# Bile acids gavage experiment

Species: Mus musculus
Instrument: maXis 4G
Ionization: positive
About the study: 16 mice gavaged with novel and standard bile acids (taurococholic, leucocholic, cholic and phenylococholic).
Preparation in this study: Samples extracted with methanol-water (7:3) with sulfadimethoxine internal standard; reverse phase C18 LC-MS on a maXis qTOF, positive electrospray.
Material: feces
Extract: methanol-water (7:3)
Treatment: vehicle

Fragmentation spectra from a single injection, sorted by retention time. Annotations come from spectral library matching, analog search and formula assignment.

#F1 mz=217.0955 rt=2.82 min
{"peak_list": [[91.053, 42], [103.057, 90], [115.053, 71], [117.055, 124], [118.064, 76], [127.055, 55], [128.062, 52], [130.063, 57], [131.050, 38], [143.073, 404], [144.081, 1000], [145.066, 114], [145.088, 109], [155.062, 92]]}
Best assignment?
Likely formula C12H12N2O2 ([M+H]+, ion C12H13N2O2+). Likely class: Indoles and derivatives. Confidence 0.92.
Fragment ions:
155.062 C10H7N2+ (loss of C2H6O2)
145.066 C10H9O+ (loss of C2H4N2O)
144.081 C10H10N+ (loss of C2H3NO2)
127.055 C10H7+ (loss of C2H6N2O2)
118.064 C8H8N+ (loss of C4H5NO2)
115.053 C9H7+
Chance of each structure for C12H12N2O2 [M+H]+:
N-[2-(1H-indol-3-yl)ethyl]-2-oxoacetamide, O=CC(=O)NCCc1c[nH]c2ccccc12, p=0.43
O=CN(C=O)CCc1c[nH]c2ccccc12 (in silico), p=0.04
other, p=0.53

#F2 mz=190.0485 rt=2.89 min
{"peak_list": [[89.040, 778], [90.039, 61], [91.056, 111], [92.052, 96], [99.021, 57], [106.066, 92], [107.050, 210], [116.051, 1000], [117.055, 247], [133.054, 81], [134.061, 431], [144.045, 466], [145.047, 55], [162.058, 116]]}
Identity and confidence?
The ion is C10H8NO3+. Confidence 1.00.
Fragment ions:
144.045 C9H6NO+ (loss of CH2O2)
134.061 C8H8NO+ (loss of C2O2)
116.051 C8H6N+ (loss of C2H2O3)
107.050 C7H7O+ (loss of C3HNO2)
106.066 C7H8N+ (loss of C3O3)
91.056 C7H7+ (loss of C3HNO3)

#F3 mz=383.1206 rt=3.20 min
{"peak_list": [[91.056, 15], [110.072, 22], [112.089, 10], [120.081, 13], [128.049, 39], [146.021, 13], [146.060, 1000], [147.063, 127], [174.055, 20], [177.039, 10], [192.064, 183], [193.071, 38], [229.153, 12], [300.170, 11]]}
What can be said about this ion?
The ion is C20H19N2O6+. Confidence 0.98.
Fragment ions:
192.064 C10H10NO3+
146.060 C9H8NO+
Chance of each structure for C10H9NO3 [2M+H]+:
5-hydroxyindole-3-acetic acid, O=C(O)Cc1c[nH]c2ccc(O)cc12, p=0.30
(2-oxo-2,3-dihydro-1H-indol-3-yl)acetic acid, O=C(O)CC1C(O)=Nc2ccccc21, p=0.12
other, p=0.58

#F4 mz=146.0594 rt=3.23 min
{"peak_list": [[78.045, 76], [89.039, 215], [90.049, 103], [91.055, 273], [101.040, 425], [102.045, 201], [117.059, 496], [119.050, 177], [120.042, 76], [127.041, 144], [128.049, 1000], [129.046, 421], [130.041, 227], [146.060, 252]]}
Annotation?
The ion is C9H8NO+. Likely class: Isoquinolines and derivatives. Confidence 1.00.
Fragment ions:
146.060 C9H8NO+ (precursor)
128.049 C9H6N+ (loss of H2O)
119.050 C8H7O+ (loss of HCN)
91.055 C7H7+ (loss of C2HNO)
89.039 C7H5+ (loss of C2H3NO)

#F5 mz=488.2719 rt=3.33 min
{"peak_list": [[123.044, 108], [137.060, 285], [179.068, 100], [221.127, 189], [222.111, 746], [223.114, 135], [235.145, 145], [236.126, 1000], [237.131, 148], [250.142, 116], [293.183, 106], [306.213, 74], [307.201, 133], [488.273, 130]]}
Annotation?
The ion is C26H38N3O6+. Likely class: Phenols. Confidence 1.00.
Fragment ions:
488.273 C26H38N3O6+ (precursor)
307.201 C17H27N2O3+
235.145 C13H19N2O2+
222.111 C12H16NO3+
221.127 C12H17N2O2+
137.060 C8H9O2+
123.044 C7H7O2+

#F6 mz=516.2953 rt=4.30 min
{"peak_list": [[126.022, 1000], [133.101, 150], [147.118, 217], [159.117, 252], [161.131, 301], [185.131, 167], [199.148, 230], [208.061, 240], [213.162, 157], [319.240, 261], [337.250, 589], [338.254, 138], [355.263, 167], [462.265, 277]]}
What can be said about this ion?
Likely formula C26H45NO7S ([M+H]+, ion C26H46NO7S+). Likely class: Steroids and steroid derivatives. Confidence 0.96.
Fragment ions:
355.263 C24H35O2+
213.162 C16H21+
208.061 C10H10NO4+
199.148 C15H19+
159.117 C12H15+
147.118 C11H15+
133.101 C10H13+
126.022 C2H8NO3S+
Chance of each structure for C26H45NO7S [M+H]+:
taurohyocholic acid, CC(CCC(=O)NCCS(=O)(=O)O)C1CCC2C3C(O)C(O)C4CC(O)CCC4(C)C3CCC12C, p=0.30
CC(CCC(=O)NCCS(=O)(=O)O)C1CCC2C3(O)CCC4CC(O)CCC4(C)C3CC(O)C12C, p=0.05
CC(CCC(=O)NCCS(=O)(=O)O)C1CCC2C3CC(O)C4CC(O)CCC4(C)C3CC(O)C12C, p=0.03
other, p=0.62

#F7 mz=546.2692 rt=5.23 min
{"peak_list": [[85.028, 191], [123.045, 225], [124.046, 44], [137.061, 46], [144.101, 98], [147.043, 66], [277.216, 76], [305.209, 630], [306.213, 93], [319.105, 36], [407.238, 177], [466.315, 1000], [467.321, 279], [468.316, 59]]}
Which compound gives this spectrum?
Likely formula C26H43NO9S ([M+H]+, ion C26H44NO9S+). Confidence 0.93.
Fragment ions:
466.315 C26H44NO6+ (loss of SO3)
305.209 C19H29O3+
277.216 C18H29O2+
147.043 C9H7O2+
123.045 C7H7O2+
85.028 C4H5O2+
Chance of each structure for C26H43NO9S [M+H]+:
C[N+](C)(C)CC(CC(=O)[O-])OC(=O)CCCCCCCCCCCCc1cc(O)cc(OS(=O)(=O)O)c1 (in silico), p=0.22
other, p=0.78

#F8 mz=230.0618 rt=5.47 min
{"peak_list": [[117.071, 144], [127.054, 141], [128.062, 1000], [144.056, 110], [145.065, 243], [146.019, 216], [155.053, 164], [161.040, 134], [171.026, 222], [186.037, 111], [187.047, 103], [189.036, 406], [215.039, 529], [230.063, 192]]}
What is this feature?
The ion is C13H12NOS+. Confidence 0.97.
Fragment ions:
230.063 C13H12NOS+ (precursor)
189.036 C11H9OS+ (loss of C2H3N)
186.037 C11H8NS+ (loss of C2H4O)
171.026 C11H7S+ (loss of C2H5NO)
145.065 C10H9O+ (loss of C3H3NS)
127.054 C10H7+
117.071 C9H9+

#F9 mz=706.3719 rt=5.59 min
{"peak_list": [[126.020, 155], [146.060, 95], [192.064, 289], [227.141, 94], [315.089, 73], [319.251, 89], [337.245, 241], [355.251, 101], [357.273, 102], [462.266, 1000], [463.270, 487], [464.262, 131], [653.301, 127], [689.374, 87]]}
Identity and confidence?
Level 4: C42H48FN5O4 | [M+H]+.
Fragment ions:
146.060 C9H8NO+

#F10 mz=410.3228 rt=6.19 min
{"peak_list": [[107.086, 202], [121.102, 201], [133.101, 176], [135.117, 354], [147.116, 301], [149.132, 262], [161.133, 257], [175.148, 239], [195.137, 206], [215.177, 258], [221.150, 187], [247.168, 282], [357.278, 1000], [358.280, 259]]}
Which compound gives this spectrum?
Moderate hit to Deoxycholic acid, CC(CCC(=O)O)C1CCC2C3CCC4CC(O)CCC4(C)C3CC(O)C12C; C24H40O4 as [M+NH4]+. The formula is firmer than the structure. Ambiguous: ChenoDeoxyCholic acid (CC(CCC(=O)O)C1CCC2C3C(O)CC4CC(O)CCC4(C)C3CCC12C) fits too. Compound class: Lipids and lipid-like molecules > Steroids and steroid derivatives.
Fragment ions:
357.278 C24H37O2+ (loss of 2 H2O + NH3)
195.137 C12H19O2+
175.148 C13H19+
161.133 C12H17+
149.132 C11H17+
147.116 C11H15+
135.117 C10H15+
133.101 C10H13+
121.102 C9H13+
107.086 C8H11+

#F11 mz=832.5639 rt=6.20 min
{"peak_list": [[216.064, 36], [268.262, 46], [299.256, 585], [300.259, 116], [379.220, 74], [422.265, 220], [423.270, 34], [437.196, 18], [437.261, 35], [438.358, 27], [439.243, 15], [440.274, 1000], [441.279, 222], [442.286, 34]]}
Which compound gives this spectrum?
Unassigned.

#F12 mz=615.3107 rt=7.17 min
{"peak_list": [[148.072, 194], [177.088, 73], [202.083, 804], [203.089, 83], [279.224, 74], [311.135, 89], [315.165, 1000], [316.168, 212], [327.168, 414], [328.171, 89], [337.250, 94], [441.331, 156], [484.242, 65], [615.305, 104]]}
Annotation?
Likely formula C33H44N4O6 ([M+Na]+, ion C33H44N4NaO6+). Likely class: Tetrapyrroles and derivatives. Confidence 0.92.
Fragment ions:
441.331 C31H41N2+
148.072 C4H10N3O3+
Chance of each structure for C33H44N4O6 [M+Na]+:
C=CC1=C(C)C(Cc2[nH]c(CC3=C(CCC(=O)O)C(C)C(=CC4NC(=O)C(C)C4CC)N3)c(CCC(=O)O)c2C)NC1=O, p=0.14
other, p=0.86

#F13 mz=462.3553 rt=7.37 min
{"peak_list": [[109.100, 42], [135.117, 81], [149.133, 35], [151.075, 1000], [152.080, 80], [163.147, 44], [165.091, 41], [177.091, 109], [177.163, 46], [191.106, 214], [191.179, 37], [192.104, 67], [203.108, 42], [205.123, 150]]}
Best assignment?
Likely formula C28H44O4 ([M+NH4]+, ion C28H48NO4+). Likely class: Prenol lipids. Confidence 0.93.
Fragment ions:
205.123 C13H17O2+
203.108 C13H15O2+
191.106 C12H15O2+
177.163 C13H21+
177.091 C11H13O2+
165.091 C10H13O2+
151.075 C9H11O2+
135.117 C10H15+
109.100 C8H13+

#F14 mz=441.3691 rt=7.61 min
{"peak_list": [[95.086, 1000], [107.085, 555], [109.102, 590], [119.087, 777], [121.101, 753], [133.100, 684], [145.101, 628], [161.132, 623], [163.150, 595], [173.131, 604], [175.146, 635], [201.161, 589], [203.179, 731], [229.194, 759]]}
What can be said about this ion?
The ion is C30H49O2+. Likely class: Prenol lipids. Confidence 1.00.
Fragment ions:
229.194 C17H25+
203.179 C15H23+
163.150 C12H19+
161.132 C12H17+
145.101 C11H13+
121.101 C9H13+
109.102 C8H13+
107.085 C8H11+
95.086 C7H11+

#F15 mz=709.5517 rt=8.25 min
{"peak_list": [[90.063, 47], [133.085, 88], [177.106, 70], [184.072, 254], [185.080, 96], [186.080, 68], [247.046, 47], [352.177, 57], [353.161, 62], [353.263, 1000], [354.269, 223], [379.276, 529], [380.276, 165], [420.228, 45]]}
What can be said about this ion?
Not annotated.

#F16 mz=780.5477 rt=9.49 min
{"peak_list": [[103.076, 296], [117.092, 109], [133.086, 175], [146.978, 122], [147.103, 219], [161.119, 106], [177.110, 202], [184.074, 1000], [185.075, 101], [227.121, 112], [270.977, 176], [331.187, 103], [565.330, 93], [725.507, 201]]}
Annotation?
The ion is C42H80NNaO8P+. This ion alone may not settle the call. Confidence 0.93.
Fragment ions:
565.330 C29H51NaO7P+
147.103 C7H15O3+
117.092 C6H13O2+
103.076 C5H11O2+
